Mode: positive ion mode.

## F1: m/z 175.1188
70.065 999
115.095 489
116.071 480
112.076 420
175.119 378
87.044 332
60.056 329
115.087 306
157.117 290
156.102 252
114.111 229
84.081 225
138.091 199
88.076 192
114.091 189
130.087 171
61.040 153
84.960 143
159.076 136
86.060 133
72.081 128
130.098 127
Composition C6H15N4O2+; not identified further. Likely class: Carboxylic acids and derivatives. Possibly formed in the source. Estimated probability 0.99. Observed at 16 s.
Peak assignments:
- 175.119: C6H15N4O2+ precursor
- 130.098: C5H12N3O+ (loss of CH3NO)
- 116.071: C5H10NO2+ (loss of CH5N3)
- 115.087: C5H11N2O+ (loss of CH4N2O)
- 88.076: C4H10NO+ (loss of C2H5N3O)
- 87.044: C4H7O2+ (loss of C2H8N4)
- 86.060: C4H8NO+ (loss of C2H7N3O)
- 84.081: C5H10N+ (loss of CH5N3O2)
- 72.081: C4H10N+
- 70.065: C4H8N+

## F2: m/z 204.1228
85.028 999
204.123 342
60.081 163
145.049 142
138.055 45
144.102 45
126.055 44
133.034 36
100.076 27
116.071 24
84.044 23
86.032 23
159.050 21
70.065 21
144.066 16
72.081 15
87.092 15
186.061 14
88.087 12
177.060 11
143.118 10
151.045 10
[M]+, C9H18NO4, CC(=O)OC(CC(=O)O)C[N+](C)(C)C, Acetylcarnitine [level 2]. Class: Fatty Acyls. Observed at 16 s.
Peak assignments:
- 204.123: C9H18NO4+ precursor
- 145.049: C6H9O4+ (loss of C3H9N)
- 144.102: C7H14NO2+ (loss of C2H4O2)
- 85.028: C4H5O2+ acylcarnitine marker
- 60.081: C3H10N+ protonated trimethylamine

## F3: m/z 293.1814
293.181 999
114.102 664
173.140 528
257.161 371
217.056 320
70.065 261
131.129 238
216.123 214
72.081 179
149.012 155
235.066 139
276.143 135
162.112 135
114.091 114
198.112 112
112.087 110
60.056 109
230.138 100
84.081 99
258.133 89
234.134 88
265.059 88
Ion C11H25N4O5+, likely [M+H]+ of C11H24N4O5; structure open. Likely class: Organooxygen compounds. Estimated probability 0.92. Observed at 19 s.
Peak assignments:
- 293.181: C11H25N4O5+ precursor
- 257.161: C11H21N4O3+ (loss of 2 H2O)
- 234.134: C10H20NO5+ (loss of CH5N3)
- 216.123: C10H18NO4+ (loss of CH7N3O)
- 198.112: C10H16NO3+ (loss of CH9N3O2)
- 173.140: C7H17N4O+
- 162.112: C7H16NO3+
- 131.129: C5H15N4+
- 114.102: C5H12N3+
- 114.091: C6H12NO+
- 112.087: C5H10N3+
- 84.081: C5H10N+
- 72.081: C4H10N+
- 70.065: C4H8N+
Candidates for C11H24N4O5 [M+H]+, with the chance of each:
- NC(N)=NCCCCNCC(=O)C(O)C(O)C(O)CO (in silico), p=0.10
- NC(N)=NCCCCNC(C=O)C(O)C(O)C(O)CO (in silico), p=0.05
- NC(N)=NCCCCNCC1(O)OCC(O)C(O)C1O (in silico), p=0.03
- not listed, p=0.82

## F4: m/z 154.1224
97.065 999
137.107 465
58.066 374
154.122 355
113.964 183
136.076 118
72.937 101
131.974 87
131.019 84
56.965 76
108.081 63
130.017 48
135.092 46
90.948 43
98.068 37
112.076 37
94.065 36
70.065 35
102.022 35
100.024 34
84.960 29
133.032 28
Composition C9H16NO+; not identified further. Estimated probability 0.96. Observed at 32 s.
Peak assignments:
- 154.122: C9H16NO+ precursor
- 108.081: C7H10N+ (loss of C2H6O)
- 97.065: C6H9O+ (loss of C3H7N)
- 58.066: C3H8N+ (loss of C6H8O)

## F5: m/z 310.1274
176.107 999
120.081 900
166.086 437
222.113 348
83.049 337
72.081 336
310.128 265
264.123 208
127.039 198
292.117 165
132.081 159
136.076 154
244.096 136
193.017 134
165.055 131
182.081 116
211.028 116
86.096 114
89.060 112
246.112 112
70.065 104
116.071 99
Ion C15H20NO6+, likely [M+H]+ of C15H19NO6; structure open. Likely class: Carboxylic acids and derivatives. Estimated probability 0.81. Observed at 34 s.
Peak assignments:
- 310.128: C15H20NO6+ precursor
- 292.117: C15H18NO5+ (loss of H2O)
- 264.123: C14H18NO4+ (loss of CH2O2)
- 246.112: C14H16NO3+ (loss of CH2O2 + H2O)
- 244.096: C14H14NO3+ (loss of CH6O3)
- 222.113: C12H16NO3+ (loss of C3H4O3)
- 182.081: C9H12NO3+
- 176.107: C11H14NO+
- 166.086: C9H12NO2+
- 165.055: C9H9O3+
- 136.076: C8H10NO+
- 132.081: C9H10N+
- 127.039: C6H7O3+
- 120.081: C8H10N+
- 116.071: C5H10NO2+
- 89.060: C4H9O2+
- 86.096: C5H12N+
- 83.049: C5H7O+
- 72.081: C4H10N+
- 70.065: C4H8N+

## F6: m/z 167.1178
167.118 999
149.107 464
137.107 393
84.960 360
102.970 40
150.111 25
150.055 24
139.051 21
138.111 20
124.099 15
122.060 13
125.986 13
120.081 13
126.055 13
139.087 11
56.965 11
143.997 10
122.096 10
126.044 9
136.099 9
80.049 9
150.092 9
Composition C9H15N2O+; not identified further. Estimated probability 0.99. Observed at 56 s.
Peak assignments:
- 167.118: C9H15N2O+ precursor
- 149.107: C9H13N2+ (loss of H2O)
- 137.107: C8H13N2+ (loss of CH2O)

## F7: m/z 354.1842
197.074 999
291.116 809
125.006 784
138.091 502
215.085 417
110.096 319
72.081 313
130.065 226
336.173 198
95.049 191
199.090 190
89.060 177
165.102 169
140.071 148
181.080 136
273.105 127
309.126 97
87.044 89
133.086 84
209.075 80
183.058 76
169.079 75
Tentative composition C17H28N3O3S+. Estimated probability 0.76. Observed at 86 s.
Peak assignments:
- 336.173: C17H26N3O2S+ (loss of H2O)
- 309.126: C15H21N2O3S+ (loss of C2H7N)
- 291.116: C15H19N2O2S+ (loss of C2H9NO)
- 273.105: C15H17N2OS+ (loss of C2H11NO2)
- 215.085: C9H15N2O2S+
- 209.075: C10H13N2OS+
- 199.090: C9H15N2OS+
- 197.074: C9H13N2OS+
- 183.058: C8H11N2OS+
- 181.080: C9H13N2S+
- 169.079: C8H13N2S+
- 165.102: C9H13N2O+
- 140.071: C7H10NO2+
- 138.091: C8H12NO+
- 130.065: C9H8N+
- 125.006: C6H5OS+
- 110.096: C7H12N+
- 95.049: C6H7O+
- 87.044: C4H7O2+
- 72.081: C4H10N+

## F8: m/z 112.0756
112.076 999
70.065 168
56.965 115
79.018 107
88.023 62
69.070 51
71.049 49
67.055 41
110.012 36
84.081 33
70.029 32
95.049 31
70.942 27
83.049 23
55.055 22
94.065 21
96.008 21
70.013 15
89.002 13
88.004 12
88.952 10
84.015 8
Composition C6H10NO+; not identified further. Estimated probability 1.00. Observed at 88 s.
Peak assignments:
- 112.076: C6H10NO+ precursor
- 95.049: C6H7O+ (loss of NH3)
- 94.065: C6H8N+ (loss of H2O)
- 84.081: C5H10N+ (loss of CO)
- 83.049: C5H7O+ (loss of CH3N)
- 71.049: C4H7O+ (loss of C2H3N)
- 70.065: C4H8N+ (loss of C2H2O)
- 70.029: C3H4NO+ (loss of C3H6)
- 69.070: C5H9+ (loss of HNCO)
- 67.055: C5H7+ (loss of CH3NO)
- 55.055: C4H7+ (loss of C2H3NO)

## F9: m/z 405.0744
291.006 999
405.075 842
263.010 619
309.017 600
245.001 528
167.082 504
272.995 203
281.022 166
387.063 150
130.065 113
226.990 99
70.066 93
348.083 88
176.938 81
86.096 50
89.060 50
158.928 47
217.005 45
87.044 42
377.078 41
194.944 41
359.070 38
Level 4: C18H17N2O7S+. Observed at 95 s.
Peak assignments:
- 405.075: C18H17N2O7S+ precursor
- 387.063: C18H15N2O6S+ (loss of H2O)
- 377.078: C17H17N2O6S+ (loss of CO)
- 309.017: C12H9N2O6S+ (loss of C6H8O)
- 291.006: C12H7N2O5S+
- 281.022: C11H9N2O5S+
- 263.010: C8H9NO7S+•
- 167.082: C8H11N2O2+
- 130.065: C9H8N+
- 89.060: C4H9O2+
- 87.044: C4H7O2+
- 70.066: C4H8N+

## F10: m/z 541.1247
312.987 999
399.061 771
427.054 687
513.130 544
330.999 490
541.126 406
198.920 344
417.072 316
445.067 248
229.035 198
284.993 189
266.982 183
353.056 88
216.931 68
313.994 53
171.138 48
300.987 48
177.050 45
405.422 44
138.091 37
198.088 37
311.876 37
Not annotated. Observed at 100 s.

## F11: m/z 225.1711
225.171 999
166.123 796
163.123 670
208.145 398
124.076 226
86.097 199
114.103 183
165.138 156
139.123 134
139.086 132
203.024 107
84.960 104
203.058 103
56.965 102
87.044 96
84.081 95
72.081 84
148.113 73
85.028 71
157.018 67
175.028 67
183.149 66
Ion C11H21N4O+, likely [M+H]+ of C11H20N4O; structure open. Estimated probability 0.79. Observed at 103 s.
Peak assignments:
- 225.171: C11H21N4O+ precursor
- 208.145: C11H18N3O+ (loss of NH3)
- 183.149: C10H19N2O+ (loss of CH2N2)
- 166.123: C10H16NO+ (loss of CH5N3)
- 165.138: C10H17N2+ (loss of CH4N2O)
- 163.123: C10H15N2+ (loss of CH6N2O)
- 148.113: C10H14N+ (loss of CH7N3O)
- 139.123: C8H15N2+ (loss of C3H6N2O)
- 139.086: C7H11N2O+ (loss of C4H10N2)
- 124.076: C7H10NO+
- 114.103: C5H12N3+
- 86.097: C5H12N+
- 84.081: C5H10N+
- 72.081: C4H10N+

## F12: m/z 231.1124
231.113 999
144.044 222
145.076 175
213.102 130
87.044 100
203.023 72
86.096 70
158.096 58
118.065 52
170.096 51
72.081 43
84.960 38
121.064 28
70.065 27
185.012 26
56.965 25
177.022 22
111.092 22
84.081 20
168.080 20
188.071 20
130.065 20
Composition C13H15N2O2+; not identified further. Likely class: Indoles and derivatives. Estimated probability 0.99. Observed at 132 s.
Peak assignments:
- 231.113: C13H15N2O2+ precursor
- 213.102: C13H13N2O+ (loss of H2O)
- 188.071: C11H10NO2+ (loss of C2H5N)
- 170.096: C12H12N+ (loss of CH3NO2)
- 168.080: C12H10N+ (loss of CH5NO2)
- 158.096: C11H12N+ (loss of C2H3NO2)
- 145.076: C9H9N2+ (loss of C4H6O2)
- 144.044: C9H6NO+ (loss of C4H9NO)
- 130.065: C9H8N+
- 121.064: C8H9O+
- 118.065: C8H8N+
- 111.092: C6H11N2+
- 87.044: C4H7O2+
- 84.081: C5H10N+
- 72.081: C4H10N+
- 70.065: C4H8N+

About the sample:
Species: Homo sapiens
Acquired on: Q Exactive
Study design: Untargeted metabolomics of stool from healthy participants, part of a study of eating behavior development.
Method: C18 RP-UHPLC, Q Exactive, positive mode
Clinical group: healthy
Extract: ethanol-water (9:1)
Material: stool
Study: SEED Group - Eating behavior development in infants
